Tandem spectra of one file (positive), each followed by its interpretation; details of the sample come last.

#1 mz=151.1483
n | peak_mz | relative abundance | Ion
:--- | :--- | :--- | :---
1 | 81.070 | 261 | C6H9+ loss of C5H10
2 | 95.086 | 999 | C7H11+ loss of C4H8
3 | 109.065 | 32 | 
4 | 109.101 | 806 | C8H13+ loss of C3H6
5 | 123.117 | 58 | C9H15+ loss of C2H4
6 | 151.148 | 306 | precursor
Result: Ion formula C11H19+; adduct and structure open. It comes off at 7.8 min.

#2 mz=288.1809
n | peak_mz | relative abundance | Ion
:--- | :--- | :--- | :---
1 | 81.070 | 37 | 
2 | 85.065 | 142 | C5H9O+
3 | 95.086 | 40 | 
4 | 107.086 | 211 | C8H11+ loss of C6H15NO5
5 | 109.065 | 286 | C7H9O+ loss of C7H17NO4
6 | 109.101 | 55 | C8H13+ loss of C6H13NO5
7 | 113.060 | 68 | C6H9O2+ loss of C8H17NO3
8 | 119.086 | 53 | C9H11+ loss of C5H15NO5
9 | 121.101 | 44 | 
10 | 123.081 | 66 | 
11 | 123.117 | 194 | C9H15+ loss of C5H11NO5
12 | 125.096 | 79 | C8H13O+ loss of C6H13NO4
13 | 133.101 | 46 | C10H13+ loss of C4H13NO5
14 | 135.081 | 651 | C9H11O+ loss of C5H15NO4
15 | 137.096 | 43 | C9H13O+ loss of C5H13NO4
16 | 147.117 | 219 | C11H15+ loss of C3H11NO5
17 | 151.112 | 346 | C10H15O+ loss of C4H11NO4
18 | 153.091 | 48 | C9H13O2+ loss of C5H13NO3
19 | 165.128 | 314 | C11H17O+ loss of C3H9NO4
20 | 169.123 | 68 | C10H17O2+ loss of C4H9NO3
21 | 175.112 | 264 | C12H15O+ loss of C2H11NO4
22 | 179.107 | 71 | C11H15O2+ loss of C3H11NO3
23 | 183.138 | 108 | C11H19O2+ loss of C3H7NO3
24 | 193.123 | 999 | C12H17O2+ loss of C2H9NO3
25 | 211.133 | 406 | C12H19O3+ loss of C2H7NO2
26 | 239.128 | 115 | C13H19O4+ loss of CH7NO
27 | 253.144 | 131 | C14H21O4+ loss of H2O + NH3
28 | 271.155 | 119 | C14H23O5+ loss of NH3
Result: Likely formula C14H22O5 ([M+NH4]+, ion C14H26NO5+). It comes off at 7.0 min.

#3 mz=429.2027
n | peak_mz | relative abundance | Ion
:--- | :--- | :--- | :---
1 | 100.039 | 45 | C4H6NO2+
2 | 102.055 | 488 | C4H8NO2+
3 | 135.081 | 350 | C9H11O+
4 | 145.101 | 46 | C11H13+
5 | 147.081 | 67 | C10H11O+
6 | 161.096 | 114 | C11H13O+
7 | 173.096 | 322 | C12H13O+
8 | 234.113 | 999 | C13H16NO3+ loss of C10H13NO3
9 | 401.208 | 138 | C22H29N2O5+ loss of CO
10 | 411.189 | 119 | 
11 | 429.198 | 215 | precursor
Result: Likely formula C23H28N2O6 ([M+H]+, ion C23H29N2O6+). It comes off at 7.3 min.
Ranked candidates for C23H28N2O6 [M+H]+: CC(C)(c1ccc(OCC(O)CNC=O)cc1)c1ccc(OCC2CNC(=O)O2)cc1 (in silico) (15%); none of these (85%)

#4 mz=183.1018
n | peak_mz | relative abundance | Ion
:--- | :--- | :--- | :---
1 | 79.055 | 31 | 
2 | 81.070 | 166 | C6H9+ loss of C4H6O3
3 | 95.086 | 79 | C7H11+ loss of C3H4O3
4 | 107.086 | 62 | C8H11+ loss of C2H4O3
5 | 109.065 | 983 | C7H9O+ loss of C3H6O2
6 | 109.101 | 62 | C8H13+ loss of C2H2O3
7 | 123.081 | 999 | 
8 | 123.117 | 110 | 
9 | 125.096 | 42 | 
10 | 137.096 | 53 | 
11 | 141.091 | 277 | C8H13O2+ loss of C2H2O
12 | 151.076 | 33 | 
13 | 165.091 | 38 | C10H13O2+ loss of H2O
14 | 183.102 | 113 | precursor
Result: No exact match. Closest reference: 2-Methyl-5-(prop-1-en-2-yl)cyclohex-3-enone, C=C(C)C1C=CC(C)C(=O)C1 ([M+H]+ 151.1117), shifted by +31.9898 (+O2). Ion C10H15O3+, neutral C10H14O3. Likely change: two more oxygens. The scaffold is a hypothesis. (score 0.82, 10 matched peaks). It comes off at 7.3 min.

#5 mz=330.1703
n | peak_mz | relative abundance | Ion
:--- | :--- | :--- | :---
1 | 102.055 | 333 | C4H8NO2+
2 | 107.049 | 72 | C7H7O+
3 | 135.081 | 999 | C9H11O+ loss of C10H13NO3
4 | 155.107 | 94 | C9H15O2+ loss of C10H9NO2
5 | 197.117 | 44 | C11H17O3+ loss of C8H7NO
Result: Likely formula C19H23NO4 ([M+H]+, ion C19H24NO4+). Class: Benzene and substituted derivatives. It comes off at 7.2 min.
Ranked candidates for C19H23NO4 [M+H]+: CC(C)(c1ccc(O)cc1)c1ccc(OCC(O)CNC=O)cc1 (in silico) (20%); none of these (80%)

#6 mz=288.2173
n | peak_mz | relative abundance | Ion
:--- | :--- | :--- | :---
1 | 83.086 | 118 | C6H11+
2 | 95.086 | 159 | C7H11+ loss of C8H19NO4
3 | 97.065 | 77 | C6H9O+ loss of C9H21NO3
4 | 101.060 | 79 | C5H9O2+ loss of C10H21NO2
5 | 107.086 | 149 | C8H11+ loss of C7H19NO4
6 | 109.101 | 762 | C8H13+ loss of C7H17NO4
7 | 113.060 | 85 | C6H9O2+ loss of C9H21NO2
8 | 115.076 | 192 | C6H11O2+ loss of C9H19NO2
9 | 119.086 | 184 | C9H11+ loss of C6H19NO4
10 | 121.101 | 83 | 
11 | 123.117 | 87 | C9H15+ loss of C6H15NO4
12 | 125.096 | 83 | C8H13O+ loss of C7H17NO3
13 | 125.133 | 216 | C9H17+ loss of C6H13NO4
14 | 135.081 | 89 | C9H11O+ loss of C6H19NO3
15 | 143.070 | 117 | C7H11O3+ loss of C8H19NO
16 | 149.133 | 999 | C11H17+ loss of C4H13NO4
17 | 159.117 | 86 | C12H15+ loss of C3H15NO4
18 | 165.164 | 161 | C12H21+ loss of C3H9NO4
19 | 175.148 | 105 | C13H19+ loss of C2H11NO4
20 | 177.127 | 76 | C12H17O+ loss of C3H13NO3
21 | 189.164 | 380 | C14H21+ loss of CH9NO4
22 | 193.159 | 95 | C13H21O+ loss of C2H9NO3
23 | 207.175 | 217 | C14H23O+ loss of CH7NO3
24 | 217.159 | 383 | C15H21O+ loss of H9NO3
25 | 225.185 | 298 | C14H25O2+ loss of CH5NO2
26 | 235.170 | 343 | C15H23O2+ loss of 2 H2O + NH3
27 | 253.180 | 614 | C15H25O3+ loss of H2O + NH3
28 | 271.191 | 299 | C15H27O4+ loss of NH3
Result: Likely formula C15H26O4 ([M+NH4]+, ion C15H30NO4+). It comes off at 7.7 min.

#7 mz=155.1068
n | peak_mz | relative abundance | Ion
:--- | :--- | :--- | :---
1 | 81.070 | 62 | C6H9+ loss of C3H6O2
2 | 95.049 | 100 | C6H7O+ loss of C3H8O
3 | 95.086 | 84 | C7H11+ loss of C2H4O2
4 | 109.101 | 999 | C8H13+ loss of CH2O2
5 | 113.060 | 85 | C6H9O2+ loss of C3H6
6 | 137.096 | 361 | C9H13O+ loss of H2O
7 | 155.107 | 140 | precursor
Result: Likely formula C9H14O2 ([M+H]+, ion C9H15O2+). It comes off at 7.4 min.
Ranked candidates for C9H14O2 [M+H]+: 2-nonen-4-olide, CCCCCC1C=CC(=O)O1 (26%); 2-butan-2-yl-2,3-dihydropyran-6-one, CCC(C)C1CC=CC(=O)O1 (5%); 2-butyl-3-methyl-2H-furan-5-one, CCCCC1OC(=O)C=C1C (3%); none of these (66%)

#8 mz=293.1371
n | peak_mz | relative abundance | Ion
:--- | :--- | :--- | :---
1 | 107.086 | 47 | C8H11+ loss of C6H11NaO5
2 | 109.065 | 34 | C7H9O+ loss of C7H13NaO4
3 | 119.086 | 38 | C9H11+ loss of C5H11NaO5
4 | 121.101 | 43 | 
5 | 123.081 | 146 | 
6 | 133.101 | 38 | C10H13+ loss of C4H9NaO5
7 | 135.081 | 35 | C9H11O+ loss of C5H11NaO4
8 | 145.101 | 57 | C11H13+ loss of C3H9NaO5
9 | 159.117 | 53 | C12H15+ loss of C2H7NaO5
10 | 173.097 | 42 | C12H13O+ loss of C2H9NaO4
11 | 173.132 | 40 | C13H17+ loss of CH5NaO5
12 | 175.112 | 37 | C12H15O+ loss of C2H7NaO4
13 | 187.112 | 55 | C13H15O+ loss of CH7NaO4
14 | 187.148 | 38 | 
15 | 191.107 | 34 | C12H15O2+ loss of C2H7NaO3
16 | 201.127 | 34 | C14H17O+ loss of H5NaO4
17 | 205.122 | 48 | C13H17O2+ loss of CH5NaO3
18 | 215.107 | 54 | C14H15O2+ loss of H7NaO3
19 | 215.143 | 36 | 
20 | 233.117 | 66 | C14H17O3+ loss of H5NaO2
21 | 233.154 | 36 | 
22 | 235.133 | 41 | C14H19O3+ loss of H3NaO2
23 | 247.133 | 42 | 
24 | 247.170 | 41 | 
25 | 257.154 | 35 | 
26 | 275.129 | 54 | 
27 | 275.165 | 81 | 
28 | 293.137 | 999 | precursor
Result: Ion formula C14H22NaO5+; adduct and structure open. Another ion of the same compound would help confirm this. It comes off at 7.5 min.

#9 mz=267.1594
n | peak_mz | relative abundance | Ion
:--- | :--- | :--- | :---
1 | 95.086 | 242 | C7H11+ loss of C8H12O4
2 | 97.065 | 272 | C6H9O+ loss of C9H14O3
3 | 105.070 | 231 | C8H9+ loss of C7H14O4
4 | 107.086 | 261 | C8H11+ loss of C7H12O4
5 | 109.065 | 364 | C7H9O+ loss of C8H14O3
6 | 109.101 | 310 | C8H13+ loss of C7H10O4
7 | 113.060 | 498 | 
8 | 119.086 | 353 | C9H11+ loss of C6H12O4
9 | 121.101 | 402 | 
10 | 123.044 | 268 | 
11 | 123.081 | 905 | 
12 | 133.101 | 314 | C10H13+ loss of C5H10O4
13 | 137.096 | 274 | C9H13O+ loss of C6H10O3
14 | 147.081 | 239 | C10H11O+ loss of C5H12O3
15 | 147.117 | 240 | C11H15+ loss of C4H8O4
16 | 151.076 | 481 | C9H11O2+ loss of C6H12O2
17 | 161.133 | 244 | C12H17+ loss of C3H6O4
18 | 163.112 | 336 | C11H15O+ loss of C4H8O3
19 | 165.091 | 254 | C10H13O2+ loss of C5H10O2
20 | 175.112 | 256 | C12H15O+ loss of C3H8O3
21 | 189.128 | 387 | C13H17O+ loss of C2H6O3
22 | 193.086 | 603 | C11H13O3+ loss of C4H10O
23 | 207.138 | 264 | C13H19O2+ loss of C2H4O2
24 | 209.117 | 688 | C12H17O3+ loss of C3H6O
25 | 221.154 | 252 | C14H21O2+ loss of CH2O2
26 | 231.138 | 342 | C15H19O2+ loss of 2 H2O
27 | 249.149 | 893 | C15H21O3+ loss of H2O
28 | 267.159 | 999 | precursor
Result: Level 3: related to the [M+H]+ ion of parthenolide, C=C1C(=O)OC2C1CCC(C)=CCCC1(C)OC21, with +H2O (+18.0106 Da). Ion formula C15H23O4+. The scaffold is a hypothesis. It comes off at 7.0 min.

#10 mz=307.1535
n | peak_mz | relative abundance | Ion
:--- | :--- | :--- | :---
1 | 93.070 | 70 | C7H9+
2 | 95.086 | 78 | C7H11+
3 | 97.065 | 97 | C6H9O+
4 | 99.044 | 83 | C5H7O2+
5 | 107.086 | 99 | C8H11+
6 | 109.065 | 99 | C7H9O+ loss of C8H15NaO4
7 | 109.101 | 75 | C8H13+ loss of C7H11NaO5
8 | 119.086 | 100 | C9H11+ loss of C6H13NaO5
9 | 121.101 | 77 | 
10 | 123.081 | 128 | 
11 | 133.101 | 73 | C10H13+ loss of C5H11NaO5
12 | 145.101 | 97 | C11H13+ loss of C4H11NaO5
13 | 151.075 | 140 | C9H11O2+ loss of C6H13NaO3
14 | 159.117 | 108 | C12H15+ loss of C3H9NaO5
15 | 173.097 | 90 | C12H13O+ loss of C3H11NaO4
16 | 173.133 | 81 | C13H17+ loss of C2H7NaO5
17 | 187.112 | 106 | C13H15O+ loss of C2H9NaO4
18 | 189.127 | 86 | C13H17O+ loss of C2H7NaO4
19 | 201.128 | 121 | C14H17O+ loss of CH7NaO4
20 | 229.123 | 107 | C15H17O2+ loss of H7NaO3
21 | 243.138 | 90 | 
22 | 247.131 | 674 | C13H20NaO3+ loss of C2H4O2
23 | 261.149 | 102 | 
24 | 261.185 | 70 | 
25 | 271.169 | 97 | 
26 | 289.144 | 156 | 
27 | 289.180 | 190 | 
28 | 307.152 | 999 | precursor
Result: Likely formula C15H24O5 ([M+Na]+, ion C15H24NaO5+). It comes off at 7.7 min.

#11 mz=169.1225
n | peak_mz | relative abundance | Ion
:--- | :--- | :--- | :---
1 | 79.054 | 53 | C6H7+ loss of C4H10O2
2 | 81.070 | 680 | C6H9+ loss of C4H8O2
3 | 83.086 | 81 | C6H11+ loss of C4H6O2
4 | 85.029 | 77 | C4H5O2+ loss of C6H12
5 | 85.065 | 72 | C5H9O+ loss of C5H8O
6 | 93.070 | 78 | C7H9+ loss of C3H8O2
7 | 95.049 | 41 | C6H7O+ loss of C4H10O
8 | 95.086 | 752 | C7H11+ loss of C3H6O2
9 | 99.044 | 53 | C5H7O2+ loss of C5H10
10 | 99.081 | 32 | 
11 | 105.070 | 32 | 
12 | 107.086 | 70 | C8H11+ loss of C2H6O2
13 | 109.065 | 648 | C7H9O+ loss of C3H8O
14 | 109.101 | 394 | C8H13+ loss of C2H4O2
15 | 111.044 | 117 | C6H7O2+ loss of C4H10
16 | 111.081 | 104 | C7H11O+ loss of C3H6O
17 | 113.060 | 957 | C6H9O2+ loss of C4H8
18 | 113.096 | 30 | 
19 | 123.081 | 218 | 
20 | 123.117 | 999 | C9H15+ loss of CH2O2
21 | 127.076 | 78 | C7H11O2+ loss of C3H6
22 | 133.101 | 97 | C10H13+ loss of 2 H2O
23 | 151.076 | 36 | 
24 | 151.112 | 168 | C10H15O+ loss of H2O
25 | 169.122 | 77 | precursor
Result: Ion formula C10H17O2+; adduct and structure open. It comes off at 7.5 min.

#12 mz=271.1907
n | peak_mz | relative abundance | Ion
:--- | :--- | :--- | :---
1 | 83.086 | 134 | C6H11+ loss of C9H16O4
2 | 95.086 | 183 | C7H11+ loss of C8H16O4
3 | 97.065 | 105 | C6H9O+ loss of C9H18O3
4 | 101.060 | 111 | C5H9O2+ loss of C10H18O2
5 | 107.086 | 191 | C8H11+ loss of C7H16O4
6 | 109.101 | 782 | C8H13+ loss of C7H14O4
7 | 111.081 | 92 | C7H11O+ loss of C8H16O3
8 | 115.075 | 190 | C6H11O2+ loss of C9H16O2
9 | 119.086 | 208 | C9H11+ loss of C6H16O4
10 | 121.101 | 130 | 
11 | 125.096 | 104 | C8H13O+ loss of C7H14O3
12 | 125.133 | 95 | C9H17+ loss of C6H10O4
13 | 133.101 | 97 | C10H13+ loss of C5H14O4
14 | 135.081 | 110 | C9H11O+ loss of C6H16O3
15 | 137.096 | 166 | C9H13O+ loss of C6H14O3
16 | 149.133 | 999 | C11H17+ loss of C4H10O4
17 | 159.117 | 125 | C12H15+ loss of C3H12O4
18 | 175.148 | 107 | C13H19+ loss of C2H8O4
19 | 177.128 | 142 | C12H17O+ loss of C3H10O3
20 | 189.164 | 309 | C14H21+ loss of CH6O4
21 | 193.159 | 93 | C13H21O+ loss of C2H6O3
22 | 195.138 | 168 | C12H19O2+ loss of C3H8O2
23 | 207.175 | 101 | C14H23O+ loss of CH2O2 + H2O
24 | 213.149 | 111 | C12H21O3+ loss of C3H6O
25 | 217.159 | 258 | C15H21O+ loss of 3 H2O
26 | 225.185 | 102 | C14H25O2+ loss of CH2O2
27 | 235.170 | 176 | C15H23O2+ loss of 2 H2O
28 | 253.180 | 187 | C15H25O3+ loss of H2O
Result: Ion formula C15H27O4+; adduct and structure open. Possibly an in-source product of scan 6. It comes off at 7.7 min.

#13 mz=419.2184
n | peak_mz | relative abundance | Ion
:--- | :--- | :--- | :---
1 | 100.039 | 33 | 
2 | 135.081 | 286 | C9H11O+
3 | 145.101 | 31 | 
4 | 147.081 | 41 | C10H11O+
5 | 161.096 | 79 | C11H13O+
6 | 173.096 | 173 | C12H13O+
7 | 209.117 | 259 | C12H17O3+
8 | 234.113 | 999 | C13H16NO3+ loss of C9H15NO3
9 | 401.197 | 35 | 
Result: Likely formula C22H27NO6 ([M+NH4]+, ion C22H31N2O6+). Class: Benzene and substituted derivatives. It comes off at 7.4 min.
Ranked candidates for C22H27NO6 [M+NH4]+: CC(C)(c1ccc(OCC(O)CO)cc1)c1ccc(OCC2CNC(=O)O2)cc1 (in silico) (19%); none of these (81%)

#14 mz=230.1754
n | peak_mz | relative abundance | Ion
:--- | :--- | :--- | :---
1 | 95.086 | 42 | 
2 | 107.086 | 57 | C8H11+ loss of C4H13NO3
3 | 109.065 | 42 | 
4 | 109.101 | 56 | 
5 | 119.086 | 31 | 
6 | 121.101 | 187 | 
7 | 124.120 | 39 | 
8 | 126.100 | 38 | 
9 | 136.084 | 49 | 
10 | 137.096 | 91 | C9H13O+ loss of C3H11NO2
11 | 139.112 | 31 | C9H15O+ loss of C3H9NO2
12 | 144.110 | 51 | 
13 | 149.133 | 164 | 
14 | 159.117 | 53 | 
15 | 167.143 | 508 | C11H19O+ loss of CH5NO2
16 | 172.105 | 45 | 
17 | 177.128 | 290 | C12H17O+ loss of 2 H2O + NH3
18 | 194.126 | 44 | 
19 | 195.138 | 999 | C12H19O2+ loss of H2O + NH3
20 | 213.149 | 402 | C12H21O3+ loss of NH3
Result: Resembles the [M+NH4]+ spectrum of gamma-Octanolactone (CCCCC1CCC(=O)O1, m/z 160.1332); the precursor differs by +C4H6O. So [M+NH4]+ of C12H20O3. Treat the relationship as a lead only. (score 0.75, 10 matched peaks). It comes off at 7.1 min.

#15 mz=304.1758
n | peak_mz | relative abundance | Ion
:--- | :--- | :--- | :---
1 | 93.070 | 59 | C7H9+
2 | 95.086 | 53 | C7H11+
3 | 97.065 | 33 | 
4 | 107.086 | 74 | C8H11+ loss of C6H15NO6
5 | 109.065 | 135 | C7H9O+ loss of C7H17NO5
6 | 111.081 | 34 | 
7 | 113.060 | 683 | C6H9O2+ loss of C8H17NO4
8 | 121.101 | 379 | 
9 | 123.081 | 213 | 
10 | 125.096 | 32 | 
11 | 139.112 | 136 | C9H15O+ loss of C5H11NO5
12 | 149.096 | 356 | C10H13O+ loss of C4H13NO5
13 | 167.107 | 999 | C10H15O2+ loss of C4H11NO4
14 | 177.091 | 57 | C11H13O2+ loss of C3H13NO4
15 | 185.117 | 321 | C10H17O3+ loss of C4H9NO3
16 | 195.102 | 46 | C11H15O3+ loss of C3H11NO3
17 | 209.117 | 33 | 
18 | 227.128 | 586 | C12H19O4+ loss of C2H7NO2
19 | 237.112 | 42 | C13H17O4+ loss of CH9NO2
20 | 263.127 | 67 | 
21 | 269.139 | 32 | 
Result: Likely formula C14H22O6 ([M+NH4]+, ion C14H26NO6+). It comes off at 7.3 min.

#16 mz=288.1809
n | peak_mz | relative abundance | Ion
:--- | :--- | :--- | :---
1 | 93.070 | 108 | C7H9+ loss of C7H17NO5
2 | 97.065 | 127 | C6H9O+ loss of C8H17NO4
3 | 107.086 | 208 | C8H11+ loss of C6H15NO5
4 | 109.065 | 61 | C7H9O+ loss of C7H17NO4
5 | 109.101 | 97 | C8H13+ loss of C6H13NO5
6 | 111.081 | 107 | C7H11O+ loss of C7H15NO4
7 | 117.055 | 434 | 
8 | 119.086 | 83 | C9H11+ loss of C5H15NO5
9 | 121.101 | 282 | 
10 | 123.081 | 161 | 
11 | 123.117 | 217 | C9H15+ loss of C5H11NO5
12 | 127.075 | 67 | C7H11O2+ loss of C7H15NO3
13 | 133.101 | 172 | C10H13+ loss of C4H13NO5
14 | 137.096 | 141 | C9H13O+ loss of C5H13NO4
15 | 139.076 | 196 | C8H11O2+ loss of C6H15NO3
16 | 147.117 | 409 | C11H15+ loss of C3H11NO5
17 | 151.112 | 283 | C10H15O+ loss of C4H11NO4
18 | 155.070 | 120 | C8H11O3+ loss of C6H15NO2
19 | 157.086 | 78 | 
20 | 157.101 | 60 | C12H13+ loss of C2H13NO5
21 | 165.128 | 670 | C11H17O+ loss of C3H9NO4
22 | 169.086 | 89 | C9H13O3+ loss of C5H13NO2
23 | 175.112 | 994 | C12H15O+ loss of C2H11NO4
24 | 183.138 | 96 | 
25 | 193.123 | 999 | C12H17O2+ loss of C2H9NO3
26 | 211.133 | 452 | C12H19O3+ loss of C2H7NO2
27 | 253.144 | 248 | C14H21O4+ loss of H2O + NH3
28 | 271.154 | 152 | C14H23O5+ loss of NH3
Result: Level 3: related to the [M+H]+ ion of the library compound, NC(CCCCCC(=O)O)CCCCC(=O)O, with +C2H2O (+42.0106 Da). So [M+H]+ of C14H25NO5. The formula is firmer than the structure. It comes off at 7.5 min.

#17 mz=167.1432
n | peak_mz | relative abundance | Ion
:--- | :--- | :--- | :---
1 | 79.054 | 83 | C6H7+ loss of C5H12O
2 | 81.070 | 299 | C6H9+ loss of C5H10O
3 | 83.086 | 78 | C6H11+ loss of C5H8O
4 | 84.960 | 226 | 
5 | 85.065 | 341 | C5H9O+ loss of C6H10
6 | 91.054 | 46 | C7H7+ loss of C4H12O
7 | 93.070 | 223 | C7H9+ loss of C4H10O
8 | 95.086 | 147 | C7H11+ loss of C4H8O
9 | 97.065 | 71 | C6H9O+ loss of C5H10
10 | 102.970 | 57 | 
11 | 105.070 | 94 | C8H9+ loss of C3H10O
12 | 107.086 | 323 | C8H11+ loss of C3H8O
13 | 109.065 | 105 | C7H9O+ loss of C4H10
14 | 109.101 | 211 | C8H13+ loss of C3H6O
15 | 111.044 | 715 | 
16 | 111.080 | 130 | C7H11O+ loss of C4H8
17 | 121.065 | 66 | 
18 | 121.101 | 999 | 
19 | 123.081 | 52 | 
20 | 123.117 | 839 | C9H15+ loss of C2H4O
21 | 125.060 | 44 | 
22 | 125.096 | 75 | C8H13O+ loss of C3H6
23 | 139.112 | 608 | C9H15O+ loss of C2H4
24 | 149.024 | 38 | 
25 | 149.060 | 33 | 
26 | 149.096 | 124 | 
27 | 149.133 | 301 | C11H17+ loss of H2O
28 | 167.143 | 685 | precursor
Result: Ion formula C11H19O+; adduct and structure open. May be an in-source fragment of scan 14. It comes off at 7.0 min.

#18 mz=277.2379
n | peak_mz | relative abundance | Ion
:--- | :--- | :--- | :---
1 | 81.070 | 97 | C6H9+ loss of C9H24O4
2 | 83.086 | 517 | C6H11+ loss of C9H22O4
3 | 89.060 | 598 | 
4 | 93.070 | 95 | C7H9+ loss of C8H24O4
5 | 95.086 | 134 | C7H11+ loss of C8H22O4
6 | 97.101 | 999 | C7H13+ loss of C8H20O4
7 | 107.071 | 794 | C4H11O3+ loss of C11H22O
8 | 107.086 | 105 | C8H11+ loss of C7H22O4
9 | 109.065 | 104 | C7H9O+ loss of C8H24O3
10 | 111.044 | 120 | 
11 | 111.117 | 170 | C8H15+ loss of C7H18O4
12 | 119.086 | 104 | C9H11+ loss of C6H22O4
13 | 121.102 | 102 | 
14 | 123.081 | 111 | 
15 | 145.102 | 100 | 
16 | 157.102 | 115 | 
17 | 159.117 | 114 | 
18 | 161.096 | 141 | 
19 | 171.117 | 193 | 
20 | 175.112 | 114 | 
21 | 185.133 | 102 | 
22 | 189.127 | 115 | 
23 | 199.112 | 113 | 
24 | 203.107 | 146 | 
25 | 217.123 | 197 | 
26 | 231.139 | 205 | 
27 | 259.134 | 202 | 
28 | 259.170 | 140 | 
Result: Likely formula C15H32O4 ([M+H]+, ion C15H33O4+). It comes off at 7.8 min.
Ranked candidates for C15H32O4 [M+H]+: 1-[2-(2-hydroxyethoxy)ethoxy]undecan-2-ol, CCCCCCCCCC(O)COCCOCCO (9%); OCCCCCCCCCCCOCCOCCO (in silico) (5%); none of these (86%)

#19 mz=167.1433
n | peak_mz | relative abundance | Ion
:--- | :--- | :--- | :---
1 | 81.070 | 126 | C6H9+ loss of C5H10O
2 | 84.960 | 97 | 
3 | 93.070 | 38 | 
4 | 95.086 | 77 | C7H11+ loss of C4H8O
5 | 107.086 | 95 | C8H11+ loss of C3H8O
6 | 109.101 | 130 | C8H13+ loss of C3H6O
7 | 121.101 | 154 | 
8 | 123.117 | 999 | C9H15+ loss of C2H4O
9 | 125.096 | 56 | C8H13O+ loss of C3H6
10 | 149.133 | 149 | C11H17+ loss of H2O
11 | 167.143 | 348 | precursor
Result: Ion formula C11H19O+; adduct and structure open. It comes off at 7.5 min.

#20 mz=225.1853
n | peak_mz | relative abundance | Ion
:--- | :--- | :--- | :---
1 | 81.070 | 50 | C6H9+ loss of C8H16O2
2 | 83.086 | 48 | C6H11+ loss of C8H14O2
3 | 85.029 | 44 | C4H5O2+ loss of C10H20
4 | 85.065 | 77 | C5H9O+ loss of C9H16O
5 | 93.070 | 69 | C7H9+ loss of C7H16O2
6 | 95.086 | 97 | C7H11+ loss of C7H14O2
7 | 105.070 | 38 | 
8 | 107.086 | 209 | C8H11+ loss of C6H14O2
9 | 109.065 | 68 | C7H9O+ loss of C7H16O
10 | 109.101 | 215 | C8H13+ loss of C6H12O2
11 | 113.060 | 46 | C6H9O2+ loss of C8H16
12 | 119.086 | 184 | C9H11+ loss of C5H14O2
13 | 121.101 | 149 | 
14 | 123.081 | 90 | 
15 | 123.117 | 104 | C9H15+ loss of C5H10O2
16 | 125.096 | 56 | C8H13O+ loss of C6H12O
17 | 133.101 | 84 | 
18 | 137.096 | 75 | C9H13O+ loss of C5H12O
19 | 147.117 | 70 | C11H15+ loss of C3H10O2
20 | 149.097 | 50 | 
21 | 149.133 | 999 | C11H17+ loss of C3H8O2
22 | 161.133 | 46 | C12H17+ loss of C2H8O2
23 | 165.091 | 111 | 
24 | 165.128 | 60 | C11H17O+ loss of C3H8O
25 | 179.107 | 53 | 
26 | 189.128 | 40 | 
27 | 189.164 | 105 | C14H21+ loss of 2 H2O
28 | 207.138 | 92 | 
Result: Likely formula C14H24O2 ([M+H]+, ion C14H25O2+). It comes off at 7.4 min.

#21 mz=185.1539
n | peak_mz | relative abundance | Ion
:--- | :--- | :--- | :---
1 | 79.055 | 39 | 
2 | 81.070 | 167 | C6H9+ loss of C5H12O2
3 | 83.086 | 292 | C6H11+ loss of C5H10O2
4 | 84.960 | 34 | 
5 | 85.065 | 225 | 
6 | 93.070 | 114 | C7H9+ loss of C4H12O2
7 | 95.086 | 109 | C7H11+ loss of C4H10O2
8 | 97.065 | 74 | C6H9O+ loss of C5H12O
9 | 107.086 | 329 | C8H11+ loss of C3H10O2
10 | 109.065 | 64 | 
11 | 109.101 | 571 | C8H13+ loss of C3H8O2
12 | 111.044 | 37 | 
13 | 111.081 | 132 | C7H11O+ loss of C4H10O
14 | 121.101 | 238 | 
15 | 123.117 | 999 | C9H15+ loss of C2H6O2
16 | 125.060 | 56 | 
17 | 125.096 | 167 | C8H13O+ loss of C3H8O
18 | 127.112 | 121 | 
19 | 139.112 | 79 | 
20 | 149.133 | 291 | C11H17+ loss of 2 H2O
21 | 153.091 | 37 | 
22 | 157.101 | 42 | 
23 | 167.107 | 56 | 
24 | 167.143 | 226 | C11H19O+ loss of H2O
25 | 185.154 | 57 | precursor
Result: [M+H]+ of C11H20O2. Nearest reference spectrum delta-Undecalactone, CCCCCCC1CCCC(=O)O1; the fit is partial, so an isomer is as likely. Belongs to Organoheterocyclic compounds / Lactones. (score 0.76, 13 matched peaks). It comes off at 7.4 min.

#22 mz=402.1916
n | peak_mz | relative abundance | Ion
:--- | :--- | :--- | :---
1 | 100.039 | 45 | C4H6NO2+
2 | 107.049 | 41 | C7H7O+
3 | 135.081 | 442 | C9H11O+
4 | 145.101 | 36 | 
5 | 147.081 | 65 | C10H11O+
6 | 161.096 | 95 | C11H13O+
7 | 173.096 | 260 | C12H13O+
8 | 209.118 | 275 | C12H17O3+ loss of C10H11NO3
9 | 234.113 | 999 | C13H16NO3+ loss of C9H12O3
Result: Ion formula C22H28NO6+; adduct and structure open. Class: Benzene and substituted derivatives. It comes off at 7.4 min.

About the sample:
Source given for the study: environmental samples
Instrument: Q Exactive
Sample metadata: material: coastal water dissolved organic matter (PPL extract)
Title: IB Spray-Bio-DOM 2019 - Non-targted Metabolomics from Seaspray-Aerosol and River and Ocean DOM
